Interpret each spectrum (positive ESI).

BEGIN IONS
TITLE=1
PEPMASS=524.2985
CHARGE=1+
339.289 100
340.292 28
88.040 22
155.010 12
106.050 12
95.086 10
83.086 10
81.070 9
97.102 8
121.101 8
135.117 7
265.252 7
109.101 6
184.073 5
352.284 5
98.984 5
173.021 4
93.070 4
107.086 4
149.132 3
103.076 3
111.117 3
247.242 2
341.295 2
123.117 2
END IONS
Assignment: [M+H]+ of C24H46NO9P. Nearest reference: LPS 18:1; the fit is partial. Compound class: lysophosphatidylserine. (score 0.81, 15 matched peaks). Observed at 6.1 min.
Annotated peaks: 352.284 C21H38NO3+; 339.289 C21H39O3+; 265.252 C18H33O+; 173.021 C3H10O6P+; 155.010 C3H8O5P+; 121.101 C9H13+; 109.101 C8H13+; 106.050 C3H8NO3+; 98.984 H4O4P+; 93.070 C7H9+; 88.040 C3H6NO2+; 81.070 C6H9+

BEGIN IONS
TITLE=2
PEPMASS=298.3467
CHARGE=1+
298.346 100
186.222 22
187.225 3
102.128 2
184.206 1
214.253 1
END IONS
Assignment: The ion is C20H44N+. Class: Organonitrogen compounds. Estimated probability 0.97. Observed at 6.1 min.
Annotated peaks: 298.346 C20H44N+ precursor; 186.222 C12H28N+; 102.128 C6H16N+

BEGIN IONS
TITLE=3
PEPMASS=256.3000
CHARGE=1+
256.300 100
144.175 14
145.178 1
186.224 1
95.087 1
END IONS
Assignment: The ion is C17H38N+. Class: Organonitrogen compounds. Estimated probability 1.00. Observed at 6.1 min.
Annotated peaks: 256.300 C17H38N+ precursor; 144.175 C9H22N+

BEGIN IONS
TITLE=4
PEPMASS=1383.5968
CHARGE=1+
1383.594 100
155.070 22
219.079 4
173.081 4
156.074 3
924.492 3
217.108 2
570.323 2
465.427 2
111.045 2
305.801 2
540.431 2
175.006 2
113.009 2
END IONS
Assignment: Unassigned. Observed at 6.2 min.

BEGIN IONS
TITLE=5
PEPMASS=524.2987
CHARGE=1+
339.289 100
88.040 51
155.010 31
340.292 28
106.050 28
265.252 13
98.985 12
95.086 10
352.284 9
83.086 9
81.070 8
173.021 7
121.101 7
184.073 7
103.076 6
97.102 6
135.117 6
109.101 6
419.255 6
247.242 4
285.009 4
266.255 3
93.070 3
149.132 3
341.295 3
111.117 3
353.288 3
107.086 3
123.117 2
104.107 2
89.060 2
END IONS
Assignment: [M+H]+ of C24H46NO9P. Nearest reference: LPS 18:1; the fit is partial. The chain is known only by its carbons and double bonds. (lysophosphatidylserine). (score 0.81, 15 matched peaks). Observed at 6.2 min.
Annotated peaks: 352.284 C21H38NO3+; 339.289 C21H39O3+; 265.252 C18H33O+; 173.021 C3H10O6P+; 155.010 C3H8O5P+; 121.101 C9H13+; 109.101 C8H13+; 106.050 C3H8NO3+; 98.985 H4O4P+; 93.070 C7H9+; 88.040 C3H6NO2+; 81.070 C6H9+

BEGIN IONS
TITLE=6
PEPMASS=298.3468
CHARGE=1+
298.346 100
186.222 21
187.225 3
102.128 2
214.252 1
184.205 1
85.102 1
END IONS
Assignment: The ion is C20H44N+. Class: Organonitrogen compounds. Estimated probability 0.97. Observed at 6.2 min.
Annotated peaks: 298.346 C20H44N+ precursor; 186.222 C12H28N+; 102.128 C6H16N+

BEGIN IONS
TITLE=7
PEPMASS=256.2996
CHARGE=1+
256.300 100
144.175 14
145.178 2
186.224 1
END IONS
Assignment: The ion is C17H38N+. Class: Organonitrogen compounds. Estimated probability 1.00. Observed at 6.3 min.
Annotated peaks: 256.300 C17H38N+ precursor; 186.224 C12H28N+; 144.175 C9H22N+

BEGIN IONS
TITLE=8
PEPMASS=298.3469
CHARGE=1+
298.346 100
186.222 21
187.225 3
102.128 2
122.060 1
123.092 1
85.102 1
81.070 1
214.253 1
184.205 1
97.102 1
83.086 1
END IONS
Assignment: The ion is C20H44N+. Class: Organonitrogen compounds. Estimated probability 0.97. Observed at 6.3 min.
Annotated peaks: 298.346 C20H44N+ precursor; 186.222 C12H28N+; 102.128 C6H16N+

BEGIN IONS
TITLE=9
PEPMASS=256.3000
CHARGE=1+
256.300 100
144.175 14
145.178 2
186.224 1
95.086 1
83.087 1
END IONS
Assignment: The ion is C17H38N+. Class: Organonitrogen compounds. Estimated probability 1.00. Observed at 6.4 min.
Annotated peaks: 256.300 C17H38N+ precursor; 186.224 C12H28N+; 144.175 C9H22N+; 83.087 C6H11+

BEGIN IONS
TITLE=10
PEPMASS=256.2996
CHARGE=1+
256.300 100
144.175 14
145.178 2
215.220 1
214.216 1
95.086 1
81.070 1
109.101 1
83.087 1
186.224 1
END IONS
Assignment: The ion is C17H38N+. Class: Organonitrogen compounds. Estimated probability 1.00. Observed at 6.4 min.
Annotated peaks: 256.300 C17H38N+ precursor; 144.175 C9H22N+; 83.087 C6H11+

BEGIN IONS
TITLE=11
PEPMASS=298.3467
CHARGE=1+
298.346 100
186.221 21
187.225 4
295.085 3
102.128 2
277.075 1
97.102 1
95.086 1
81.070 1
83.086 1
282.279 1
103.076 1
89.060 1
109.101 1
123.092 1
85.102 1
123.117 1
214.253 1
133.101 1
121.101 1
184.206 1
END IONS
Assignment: The ion is C20H44N+. Class: Organonitrogen compounds. Estimated probability 0.97. Observed at 6.4 min.
Annotated peaks: 298.346 C20H44N+ precursor; 186.221 C12H28N+; 102.128 C6H16N+; 97.102 C7H13+; 83.086 C6H11+

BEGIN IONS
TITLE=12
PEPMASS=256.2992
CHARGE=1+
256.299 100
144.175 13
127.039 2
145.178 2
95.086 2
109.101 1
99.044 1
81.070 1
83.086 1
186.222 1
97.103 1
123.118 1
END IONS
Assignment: The ion is C17H38N+. Class: Organonitrogen compounds. Estimated probability 1.00. Observed at 6.5 min.
Annotated peaks: 256.299 C17H38N+ precursor; 186.222 C12H28N+; 144.175 C9H22N+; 97.103 C7H13+; 83.086 C6H11+

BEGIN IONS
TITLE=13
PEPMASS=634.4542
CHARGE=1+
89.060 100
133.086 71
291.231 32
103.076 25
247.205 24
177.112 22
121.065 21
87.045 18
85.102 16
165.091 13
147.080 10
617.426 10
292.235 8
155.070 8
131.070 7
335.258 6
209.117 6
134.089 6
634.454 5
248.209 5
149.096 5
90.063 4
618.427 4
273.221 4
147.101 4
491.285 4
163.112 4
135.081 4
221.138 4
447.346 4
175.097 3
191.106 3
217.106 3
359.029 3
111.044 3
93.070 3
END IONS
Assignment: C33H60O10, [M+NH4]+: Nonoxynol-9 or an isomer (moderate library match). CCCCCCCCCc1ccc(OCCOCCOCCOCCOCCOCCOCCOCCOCCO)cc1. Class: Phenol ethers. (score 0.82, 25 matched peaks). Observed at 6.6 min.
Annotated peaks: 634.454 C33H64NO10+ precursor; 617.426 C33H61O10+; 491.285 C24H43O10+; 335.258 C21H35O3+; 291.231 C19H31O2+; 273.221 C19H29O+; 247.205 C17H27O+; 221.138 C10H21O5+; 209.117 C12H17O3+; 191.106 C12H15O2+; 177.112 C8H17O4+; 175.097 C8H15O4+; 165.091 C10H13O2+; 163.112 C11H15O+; 149.096 C10H13O+; 147.080 C10H11O+; 135.081 C9H11O+; 133.086 C6H13O3+; 131.070 C6H11O3+; 121.065 C8H9O+; 93.070 C7H9+; 89.060 C4H9O2+; 87.045 C4H7O2+; 85.102 C6H13+

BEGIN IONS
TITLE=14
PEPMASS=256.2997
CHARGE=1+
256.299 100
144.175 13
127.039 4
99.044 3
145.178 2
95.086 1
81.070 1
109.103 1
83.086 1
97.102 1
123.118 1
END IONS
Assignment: The ion is C17H38N+. Class: Organonitrogen compounds. Estimated probability 1.00. Observed at 6.6 min.
Annotated peaks: 256.299 C17H38N+ precursor; 144.175 C9H22N+; 97.102 C7H13+; 83.086 C6H11+

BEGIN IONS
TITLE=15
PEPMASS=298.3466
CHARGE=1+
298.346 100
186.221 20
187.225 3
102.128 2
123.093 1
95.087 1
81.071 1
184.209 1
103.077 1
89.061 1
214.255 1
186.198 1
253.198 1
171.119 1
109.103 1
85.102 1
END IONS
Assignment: The ion is C20H44N+. Class: Organonitrogen compounds. Estimated probability 0.97. Observed at 6.7 min.
Annotated peaks: 298.346 C20H44N+ precursor; 186.221 C12H28N+; 102.128 C6H16N+

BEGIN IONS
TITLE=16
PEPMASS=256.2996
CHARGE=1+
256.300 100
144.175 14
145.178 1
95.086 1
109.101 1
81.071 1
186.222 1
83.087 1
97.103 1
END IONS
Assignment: The ion is C17H38N+. Class: Organonitrogen compounds. Estimated probability 1.00. Observed at 6.7 min.
Annotated peaks: 256.300 C17H38N+ precursor; 186.222 C12H28N+; 144.175 C9H22N+; 83.087 C6H11+

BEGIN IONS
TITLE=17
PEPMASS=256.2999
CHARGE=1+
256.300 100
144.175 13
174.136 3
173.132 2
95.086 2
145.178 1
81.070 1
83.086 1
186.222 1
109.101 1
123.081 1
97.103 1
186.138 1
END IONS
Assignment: The ion is C17H38N+. Class: Organonitrogen compounds. Estimated probability 0.92. Observed at 6.8 min.
Annotated peaks: 256.300 C17H38N+ precursor; 186.222 C12H28N+; 144.175 C9H22N+; 97.103 C7H13+; 83.086 C6H11+

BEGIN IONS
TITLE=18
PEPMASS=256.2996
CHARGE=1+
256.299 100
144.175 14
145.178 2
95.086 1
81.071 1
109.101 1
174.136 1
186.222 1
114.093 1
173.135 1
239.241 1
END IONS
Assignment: The ion is C17H38N+. Class: Organonitrogen compounds. Estimated probability 1.00. Observed at 6.9 min.
Annotated peaks: 256.299 C17H38N+ precursor; 186.222 C12H28N+; 144.175 C9H22N+

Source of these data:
Sample origin: Homo sapiens
MS platform: Q Exactive
Preparation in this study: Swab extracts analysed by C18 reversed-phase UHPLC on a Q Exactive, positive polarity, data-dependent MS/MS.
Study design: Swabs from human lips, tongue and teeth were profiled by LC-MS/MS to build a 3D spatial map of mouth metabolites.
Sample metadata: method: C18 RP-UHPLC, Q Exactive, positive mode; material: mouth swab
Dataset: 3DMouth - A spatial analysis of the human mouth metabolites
Keywords: Human, Swab, Mouth, Teeth
